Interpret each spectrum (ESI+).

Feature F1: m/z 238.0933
large, >10%: 84.0450, 177.0642 [C7H7N5O+•], 178.0723 [C7H8N5O+ loss of C2H4O2], 192.0878 [C8H10N5O+ loss of CH2O2], 194.0671 [C7H8N5O2+ loss of C2H4O], 220.0828 [C9H10N5O2+ loss of H2O], 238.0931 [precursor] | small, <10%: 99.0443, 177.0776, 178.9707, 191.9504, 193.0726 [C8H9N4O2+ loss of CH3NO], 202.0721 [C9H8N5O+ loss of 2 H2O], 221.0664 [C9H9N4O3+ loss of NH3]
Assignment: [M+H]+ of C9H11N5O3. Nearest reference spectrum Biopterin, CC(O)C(O)c1cnc2[nH]c(N)nc(=O)c2n1; the fit is partial, so an isomer is as likely. Belongs to Pteridines and derivatives. Observed at 51 s.

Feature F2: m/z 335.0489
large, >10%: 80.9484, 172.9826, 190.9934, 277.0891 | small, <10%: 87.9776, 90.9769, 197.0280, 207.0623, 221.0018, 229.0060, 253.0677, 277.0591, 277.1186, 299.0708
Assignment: Unassigned. Observed at 53 s.

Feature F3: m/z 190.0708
large, >10%: 84.0450 [C4H6NO+], 102.0553 [C4H8NO2+ loss of C3H4O3], 130.0500 [C5H8NO3+ (piece *CC(NC(C)=O)C(=O)O)], 148.0605 [C5H10NO4+ loss of C2H2O] | small, <10%: 118.0867, 119.0899, 144.1215, 172.0608 [C7H10NO4+ loss of H2O], 175.0448, 190.0701 [precursor]
Assignment: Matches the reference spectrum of N-acetyl-dl-glutamic acid. Formula C7H11NO5, ion [M+H]+, structure CC(=O)NC(CCC(=O)O)C(=O)O. Belongs to Organic acids and derivatives > Carboxylic acids and derivatives. Observed at 56 s.

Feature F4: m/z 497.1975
large, >10%: 84.0449 [C4H6NO+], 126.0550 [C6H8NO2+], 138.0549 [C7H8NO2+], 144.0655 [C6H10NO3+], 168.0654 [C8H10NO3+], 186.0760 [C8H12NO4+], 204.0865 [C8H14NO5+ HexNAc oxonium] | small, <10%: 96.0448, 98.0604 [C5H8NO+], 222.0972, 276.1075 [C11H18NO7+ (piece *C1C(CO)OC(O)C(NC(C)=O)C1OC(C)C(=O)O)]
Assignment: C19H32N2O13, seen as [M+H]+. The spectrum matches (NAG)(NAM)-None, C(C)(=O)NC1C(O)OC(CO)C(OC2OC(CO)C(O)C(O)C2NC(C)=O)C1OC(C)C(=O)O (MSI level 2). Compound class: Organic oxygen compounds / Organooxygen compounds. Observed at 57 s.

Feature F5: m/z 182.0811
large, >10%: 91.0547 [C7H7+ loss of C2H5NO3], 119.0493 [C8H7O+ loss of CH5NO2], 123.0442 [C7H7O2+ loss of C2H5NO], 136.0757 [C8H10NO+ loss of CH2O2], 147.0439 [C9H7O2+ loss of H2O + NH3], 154.0348, 165.0546 [C9H9O3+ loss of NH3] | small, <10%: 95.0496 [C6H7O+ loss of C3H5NO2], 100.0247, 131.0190, 177.0243, 182.0808 [precursor]
Assignment: [M+H]+ of Tyrosine (C9H11NO3); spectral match. NC(Cc1ccc(O)cc1)C(=O)O. Compound class: Organic acids and derivatives > Carboxylic acids and derivatives. Observed at 57 s.

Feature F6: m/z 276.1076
large, >10%: 126.0551 [C6H8NO2+], 138.0550 [C7H8NO2+], 144.0655 [C6H10NO3+], 159.1128, 168.0654 [C8H10NO3+] | small, <10%: 84.0449 [C4H6NO+], 86.0970 [C5H12N+], 96.0448 [C5H6NO+], 98.0605 [C5H8NO+], 141.0117, 186.0761 [C8H12NO4+ loss of C3H6O3], 187.1078, 200.0852, 244.0747
Assignment: The ion is C11H18NO7+. Likely class: Organooxygen compounds. Observed at 59 s.

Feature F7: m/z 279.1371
large, >10%: 86.0970 [C5H12N+], 130.0500 [C5H8NO3+], 166.0532 [C5H12NO3S+], 180.1019 [C10H14NO2+ loss of CH9NO2S], 215.1390 [C10H19N2O3+ loss of CH4OS], 279.1372 [precursor] | small, <10%: 75.0269 [C3H7S+], 84.0449, 102.0554, 149.0279 [C5H9O3S+], 189.0424, 207.0527, 219.0567
Assignment: Ion C11H23N2O4S+, likely [M+H]+ of C11H22N2O4S; structure open. Likely class: Carboxylic acids and derivatives. Observed at 59 s.
Possible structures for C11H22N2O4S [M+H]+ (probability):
- Ile-Met(O), CCC(C)C(N)C(=O)NC(CC[S+](C)[O-])C(=O)O 0.39
- CC(C)CC(N)C(=O)NC(CCS(C)=O)C(=O)O 0.18
- not listed 0.43

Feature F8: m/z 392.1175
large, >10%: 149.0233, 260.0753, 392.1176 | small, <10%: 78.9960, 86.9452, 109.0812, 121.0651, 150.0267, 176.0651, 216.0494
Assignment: Unassigned. Observed at 61 s.

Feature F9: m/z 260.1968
large, >10%: 84.0814 [C5H10N+], 129.1024 [C6H13N2O+], 147.1127 [C6H15N2O2+], 243.1702 [C12H23N2O3+ loss of NH3], 260.1965 [precursor] | small, <10%: 86.0969 [C5H12N+], 101.1077 [C5H13N2+], 130.0861 [C6H12NO2+], 143.1180, 147.0761 [C5H11N2O3+], 171.1131
Assignment: [M+H]+ of H-Lys-Leu-OH (C12H25N3O3); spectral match. CC(C)CC(NC(=O)C(N)CCCCN)C(=O)O The isomer Lysyl-Isoleucine (CCC(C)C(NC(=O)C(N)CCCCN)C(=O)O) fits about as well. (Carboxylic acids and derivatives). Observed at 63 s.

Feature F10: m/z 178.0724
large, >10%: 133.0510 [C6H5N4+ loss of CH3NO], 178.0724 [precursor] | small, <10%: 106.0404 [C5H4N3+ loss of C2H4N2O], 119.0493, 135.0666 [C6H7N4+ loss of HNCO], 136.0371, 137.0459 [C5H5N4O+ loss of C2H3N], 150.0771 [C6H8N5+ loss of CO], 151.0614 [C6H7N4O+ loss of HCN], 165.0407
Assignment: Ion C7H8N5O+, likely [M+H]+ of C7H7N5O; structure open. Observed at 68 s.
Possible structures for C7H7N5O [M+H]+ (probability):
- 2-Amino-4-hydroxypteridine, Cc1cnc2[nH]c(=N)nc(O)c2n1 0.10
- 2-(methylamino)-1H-pteridin-4-one, CNc1nc(=O)c2nccnc2[nH]1 0.05
- not listed 0.85

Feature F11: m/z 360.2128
large, >10%: 85.0290 [C4H5O2+], 127.0392 [C6H7O3+], 145.0495 [C6H9O4+], 154.0864 [C8H12NO2+], 172.0968 [C8H14NO3+], 243.1700 [C12H23N2O3+], 360.2128 [precursor] | small, <10%: 97.0287 [C5H5O2+], 100.0394 [C4H6NO2+], 109.0285 [C6H5O2+], 126.1279 [C8H16N+], 189.1235 [C8H17N2O3+], 260.1971 [C12H26N3O3+], 342.2032 [C16H28N3O5+ loss of H2O]
Assignment: The ion is C16H30N3O6+. Likely class: Carboxylic acids and derivatives. Observed at 70 s.

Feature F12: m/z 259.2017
large, >10%: 84.0813 [C5H10N+], 130.0863 [C6H12NO2+], 259.2016 [precursor] | small, <10%: 80.9486, 85.0654 [C5H9O+], 86.0970 [C5H12N+], 88.0762 [C4H10NO+], 100.0761, 102.0915, 154.1226 [C9H16NO+], 156.1382 [C9H18NO+], 182.1174 [C10H16NO2+ loss of C3H11NO], 189.1596 [C9H21N2O2+ loss of C4H6O], 200.1281 [C10H18NO3+ loss of C3H9N]
Assignment: The ion is C13H27N2O3+. Likely class: Carboxylic acids and derivatives. Observed at 71 s.

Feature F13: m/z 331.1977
large, >10%: 86.0970 [C5H12N+], 130.0499 [C5H8NO3+], 143.1179 [C7H15N2O+], 147.0764 [C5H11N2O3+], 157.1338 [C8H17N2O+], 161.0920 [C6H13N2O3+], 171.1128 [C8H15N2O2+] | small, <10%: 80.9484, 84.0448 [C4H6NO+], 84.0814 [C5H10N+], 90.0555 [C3H8NO2+], 129.1028 [C6H13N2O+], 185.1289 [C9H17N2O2+], 242.1501 [C11H20N3O3+ loss of C3H7NO2]
Assignment: Ion C14H27N4O5+, likely [M+H]+ of C14H26N4O5; structure open. Observed at 72 s.

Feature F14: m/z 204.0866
large, >10%: 84.0449 [C4H6NO+], 98.0604 [C5H8NO+], 126.0551 [C6H8NO2+ loss of C2H6O3], 138.0549 [C7H8NO2+ loss of CH6O3], 144.0656 [C6H10NO3+ loss of C2H4O2], 158.1176 | small, <10%: 86.0969, 87.1004, 96.0448 [C5H6NO+], 109.0289, 112.1123, 140.0708 [C7H10NO2+ loss of CH2O2 + H2O], 168.0653 [C8H10NO3+ loss of 2 H2O], 186.0759 [C8H12NO4+ loss of H2O]
Assignment: Level 4: C8H14NO5+. Observed at 73 s.

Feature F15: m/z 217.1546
large, >10%: 80.9484, 118.0865 [C5H12NO2+ loss of C5H9NO], 171.1491 [C9H19N2O+ loss of CH2O2], 217.1547 [precursor] | small, <10%: 84.9601, 90.9772, 116.0709, 199.1443 [C10H19N2O2+ loss of H2O]
Assignment: Ion C10H21N2O3+, likely [M+H]+ of C10H20N2O3; structure open. Likely class: Carboxylic acids and derivatives. Observed at 77 s.

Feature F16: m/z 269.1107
large, >10%: 80.9484, 140.0682 [C5H11NNaO2+], 152.0317 [C5H7NNaO3+], 170.0423 [C5H9NNaO4+ loss of C5H9NO], 224.0900 [C9H15NNaO4+ loss of CH3NO], 233.0890, 251.1003 [C10H16N2NaO4+ loss of H2O], 269.1109 [precursor] | small, <10%: 81.0706, 107.0863, 110.0717, 121.1020, 165.1549, 252.0844 [C10H15NNaO5+ loss of NH3]
Assignment: Ion C10H18N2NaO5+, likely [M+Na]+ of C10H18N2O5; structure open. Likely class: Carboxylic acids and derivatives. Observed at 77 s.
Possible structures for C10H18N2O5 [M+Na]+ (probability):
- gamma-glutamylvaline, CC(C)C(NC(=O)CCC(N)C(=O)O)C(=O)O 0.09
- CC(C)C(N)C(=O)OC(=O)CCC(N)C(=O)O 0.07
- not listed 0.84

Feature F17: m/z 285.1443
large, >10%: 197.0920 [C9H13N2O3+ loss of C4H8O2], 226.1308 [C11H18N2O3+•], 241.0820 [C10H13N2O5+ loss of C3H8], 270.1210 [C12H18N2O5+•], 285.1444 [precursor] | small, <10%: 80.9484, 140.0018, 158.0128, 186.0080, 195.1133 [C10H15N2O2+ loss of C3H6O3], 204.0183, 239.1032 [C11H15N2O4+ loss of C2H6O], 257.0808, 258.0652
Assignment: Level 2: Palythene | C13H20N2O5 | [M+H]+ | CC=CNC1=C(OC)C(=NCC(=O)O)CC(O)(CO)C1 The spectrum does not separate it from CCC=NC1=C(OC)C(=NCC(=O)O)CC(O)(CO)C1. Compound class: Carboxylic acids and derivatives. Observed at 79 s.

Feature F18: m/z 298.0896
large, >10%: 208.0579 [C8H11NNaO4+ loss of C3H6O3], 226.0685 [C8H13NNaO5+ loss of C3H4O2], 298.0892 [precursor] | small, <10%: 83.0106 [C2H4NaO2+], 113.0210 [C3H6NaO3+], 138.0547 [C7H8NO2+]
Assignment: Ion C11H17NNaO7+, likely [M+Na]+ of C11H17NO7; structure open. Observed at 87 s.
Possible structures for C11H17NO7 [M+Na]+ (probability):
- CC(O)=NC1C2OCC(O2)C(O)C1OC(C)C(=O)O 0.48
- CC(=O)NC1C2COC(O2)C(O)C1OC(C)C(=O)O 0.05
- not listed 0.47

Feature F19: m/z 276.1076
large, >10%: 126.0551 [C6H8NO2+], 138.0550 [C7H8NO2+], 144.0655 [C6H10NO3+], 168.0655 [C8H10NO3+], 186.0761 [C8H12NO4+ loss of C3H6O3] | small, <10%: 84.0450, 96.0449 [C5H6NO+], 97.0287, 98.0605 [C5H8NO+], 109.0286, 276.1052 [precursor]
Assignment: The ion is C11H18NO7+. Likely class: Organooxygen compounds. Observed at 89 s.

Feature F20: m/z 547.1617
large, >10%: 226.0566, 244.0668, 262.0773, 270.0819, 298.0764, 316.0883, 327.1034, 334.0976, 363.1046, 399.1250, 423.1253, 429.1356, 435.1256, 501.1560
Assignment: Unknown. Observed at 93 s.

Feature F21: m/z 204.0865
large, >10%: 84.0449 [C4H6NO+], 126.0551 [C6H8NO2+ loss of C2H6O3], 138.0550 [C7H8NO2+ loss of CH6O3], 144.0655 [C6H10NO3+ loss of C2H4O2], 158.1175 | small, <10%: 96.0449 [C5H6NO+], 97.0289, 98.0605 [C5H8NO+], 109.0287, 127.0390, 168.0657 [C8H10NO3+ loss of 2 H2O], 186.0765, 204.0862 [precursor]
Assignment: The ion is C8H14NO5+. Likely class: Organooxygen compounds. Observed at 94 s.

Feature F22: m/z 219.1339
large, >10%: 86.0970 [C5H12N+], 132.1020 [C6H14NO2+ loss of C3H5NO2], 173.1284 [C8H17N2O2+ loss of CH2O2], 201.1237 [C9H17N2O3+ loss of H2O], 219.1339 [precursor] | small, <10%: 82.9453, 84.9602, 87.0559 [C3H7N2O+], 128.1071, 173.0965
Assignment: [M+H]+, C9H18N2O4, CC(C)CC(NC(=O)C(N)CO)C(=O)O, Serylleucine [level 2] Regioisomers cannot be ruled out by MS2. Class: Organic acids and derivatives > Carboxylic acids and derivatives. Observed at 103 s.

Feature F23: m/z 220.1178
large, >10%: 86.0969 [C5H12N+], 90.0555 [C3H8NO2+], 116.0345 [C4H6NO3+ (piece *C(=O)NCCC(=O)O)], 124.0758 [C7H10NO+ loss of C2H8O4], 133.1056, 174.1320, 184.0968 [C9H14NO3+ loss of 2 H2O], 202.1073 [C9H16NO4+ loss of H2O], 220.1174 [precursor] | small, <10%: 85.0653 [C5H9O+], 87.1002, 103.0758 [C5H11O2+ (piece *C(O)C(C)(C)CO)], 132.1020, 142.0860 [C7H12NO2+ loss of C2H6O3]
Assignment: Level 2: pantothenic acid | C9H17NO5 | [M+H]+ | CC(C)(CO)C(O)C(=O)NCCC(=O)O. Class: Organic oxygen compounds / Organooxygen compounds. Observed at 106 s.

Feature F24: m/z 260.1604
large, >10%: 83.0609 [C4H7N2+], 84.0449 [C4H6NO+], 86.0969 [C5H12N+], 132.1019 [C6H14NO2+], 196.1443 [C10H18N3O+ loss of CH2O2 + H2O], 197.1283 [C10H17N2O2+ loss of CH5NO2], 242.1496 [C11H20N3O3+ loss of H2O], 243.1335 [C11H19N2O4+ loss of NH3] | small, <10%: 101.0712 [C4H9N2O+], 129.0658 [C5H9N2O2+], 141.0660 [C6H9N2O2+], 198.1120, 225.1235 [C11H17N2O3+ loss of H2O + NH3], 260.1627 [precursor]
Assignment: Ion C11H22N3O4+, likely [M+H]+ of C11H21N3O4; structure open. Likely class: Carboxylic acids and derivatives. Observed at 113 s.
Possible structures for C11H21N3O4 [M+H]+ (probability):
- Gln-Ile, CCC(C)C(NC(=O)C(N)CCC(N)=O)C(=O)O 0.10
- Gln-Leu, CC(C)CC(NC(=O)C(N)CCC(N)=O)C(=O)O 0.06
- not listed 0.84

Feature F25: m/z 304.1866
large, >10%: 86.0970 [C5H12N+], 142.1226 [C8H16NO+], 187.1440 [C9H19N2O2+], 191.1025 [C7H15N2O4+], 215.1388 [C10H19N2O3+ loss of C3H7NO2] | small, <10%: 84.0452, 101.0712 [C4H9N2O+], 125.1073, 152.1072 [C9H14NO+], 173.0926 [C7H13N2O3+], 201.0866, 203.1392, 286.1772, 304.1890 [precursor]
Assignment: Ion C13H26N3O5+, likely [M+H]+ of C13H25N3O5; structure open. Observed at 116 s.

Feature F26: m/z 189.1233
large, >10%: 86.0970 [C5H12N+], 132.1020 [C6H14NO2+ loss of C2H3NO], 143.1178 [C7H15N2O+ loss of CH2O2] | small, <10%: 189.1254 [precursor]
Assignment: The ion is C8H17N2O3+. Likely class: Carboxylic acids and derivatives. Observed at 120 s.

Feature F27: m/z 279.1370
large, >10%: 80.9484, 113.1075 [C6H13N2+], 141.1023 [C7H13N2O+], 149.0234 [C8H5O3+], 169.1335 [C9H17N2O+], 187.1077 [C8H15N2O3+ loss of C3H8OS], 215.1390 [C10H19N2O3+ loss of CH4OS], 233.1318 [C10H21N2O2S+ loss of CH2O2], 279.1378 [precursor] | small, <10%: 84.0448 [C4H6NO+], 85.0401 [C3H5N2O+], 86.0969 [C5H12N+], 197.1287 [C10H17N2O2+ loss of CH6O2S], 219.0575
Assignment: Ion C11H23N2O4S+, likely [M+H]+ of C11H22N2O4S; structure open. Likely class: Carboxylic acids and derivatives. Observed at 125 s.

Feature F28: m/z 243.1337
large, >10%: 84.0449 [C4H6NO+], 86.0969 [C5H12N+], 132.1019 [C6H14NO2+], 197.1284 [C10H17N2O2+ loss of CH2O2], 243.1349 [precursor] | small, <10%: 113.0712, 129.0661 [C5H9N2O2+], 141.0663 [C6H9N2O2+], 219.9844, 225.1240 [C11H17N2O3+ loss of H2O]
Assignment: The ion is C11H19N2O4+. Likely class: Carboxylic acids and derivatives. Observed at 127 s.

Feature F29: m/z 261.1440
large, >10%: 84.0449 [C4H6NO+], 86.0969 [C5H12N+], 102.0553 [C4H8NO2+], 132.1020 [C6H14NO2+], 197.1284 [C10H17N2O2+ loss of CH2O2 + H2O], 243.1338 [C11H19N2O4+ loss of H2O] | small, <10%: 113.0713, 129.0657 [C5H9N2O2+], 141.0660 [C6H9N2O2+], 225.1231 [C11H17N2O3+ loss of 2 H2O]
Assignment: Ion C11H21N2O5+, likely [M+H]+ of C11H20N2O5; structure open. Likely class: Carboxylic acids and derivatives. Observed at 129 s.
Possible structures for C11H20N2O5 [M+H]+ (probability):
- Glu-Leu, CC(C)CC(NC(=O)C(N)CCC(=O)O)C(=O)O 0.50
- glutamylisoleucine, CCC(C)C(NC(=O)C(N)CCC(=O)O)C(=O)O 0.04
- not listed 0.46

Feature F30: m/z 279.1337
large, >10%: 80.9484, 116.0708 [C5H10NO2+ (piece *N1CCCC1C(=O)O)], 136.0757 [C8H10NO+ tyrosine immonium], 279.1336 [precursor] | small, <10%: 91.0547 [C7H7+ benzyl/tropylium], 114.0551 [C5H8NO2+ (piece *N1CCCC1C(=O)O)], 119.0494 [C8H7O+], 147.0437 [C9H7O2+], 149.0236, 215.1396, 219.0566, 262.1074 [C14H16NO4+ loss of NH3]
Assignment: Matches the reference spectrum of tyrosyl-proline. Formula C14H18N2O4, ion [M+H]+, structure NC(Cc1ccc(O)cc1)C(=O)N1CCCC1C(=O)O. Class: Organic acids and derivatives > Carboxylic acids and derivatives. Observed at 131 s.

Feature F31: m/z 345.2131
large, >10%: 86.0969 [C5H12N+], 157.1335 [C8H17N2O+], 161.0920 [C6H13N2O3+], 185.1284 [C9H17N2O2+] | small, <10%: 90.0551 [C3H8NO2+], 116.0708, 129.1021, 211.1444, 256.1657 [C12H22N3O3+ loss of C3H7NO2]
Assignment: Ion C15H29N4O5+, likely [M+H]+ of C15H28N4O5; structure open. Likely class: Polypeptides. Observed at 139 s.
Possible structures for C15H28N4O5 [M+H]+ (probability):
- CC(C)CC(N)C(=O)NC(C)C(=O)NC(C)C(=O)NC(C)C(=O)O 0.09
- CCC(C)C(NC(=O)C(C)N)C(=O)NC(C)C(=O)NC(C)C(=O)O (in silico) 0.06
- CC(C)CC(NC(=O)C(C)N)C(=O)NC(C)C(=O)NC(C)C(=O)O (in silico) 0.06
- not listed 0.79

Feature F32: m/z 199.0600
large, >10%: 95.0496 [C6H7O+], 109.0287 [C6H5O2+ loss of C3H6O3], 139.0390 [C7H7O3+ loss of C2H4O2], 167.0339 [C8H7O4+ loss of CH4O] | small, <10%: 84.9603, 111.0443 [C6H7O2+ loss of C3H4O3], 157.0492 [C7H9O4+ loss of C2H2O]
Assignment: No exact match. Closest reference: Vanylglycol, COc1cc(C(O)CO)ccc1O ([M+H-H2O]+ 167.0703), shifted by +31.9898 (+O2). Ion formula C9H11O5+. Treat the relationship as a lead only. Observed at 141 s.

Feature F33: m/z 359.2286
large, >10%: 86.0970 [C5H12N+], 129.1025 [C6H13N2O+], 133.0608 [C4H9N2O3+], 143.1178 [C7H15N2O+], 171.1129 [C8H15N2O2+], 189.1228 [C8H17N2O3+], 199.1805 [C11H23N2O+], 227.1754 [C12H23N2O2+] | small, <10%: 84.0814 [C5H10N+], 87.0556, 185.1650 [C10H21N2O+], 213.1605, 229.1198, 246.1445 [C10H20N3O4+]
Assignment: Ion C16H31N4O5+, likely [M+H]+ of C16H30N4O5; structure open. Likely class: Polypeptides. Observed at 144 s.

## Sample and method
Source given for the study: environmental samples
MS platform: Q Exactive
Preparation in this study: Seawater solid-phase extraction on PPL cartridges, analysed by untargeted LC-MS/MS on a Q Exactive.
Material: coastal sea water DOM
Extract: PPL solid-phase extraction
Study: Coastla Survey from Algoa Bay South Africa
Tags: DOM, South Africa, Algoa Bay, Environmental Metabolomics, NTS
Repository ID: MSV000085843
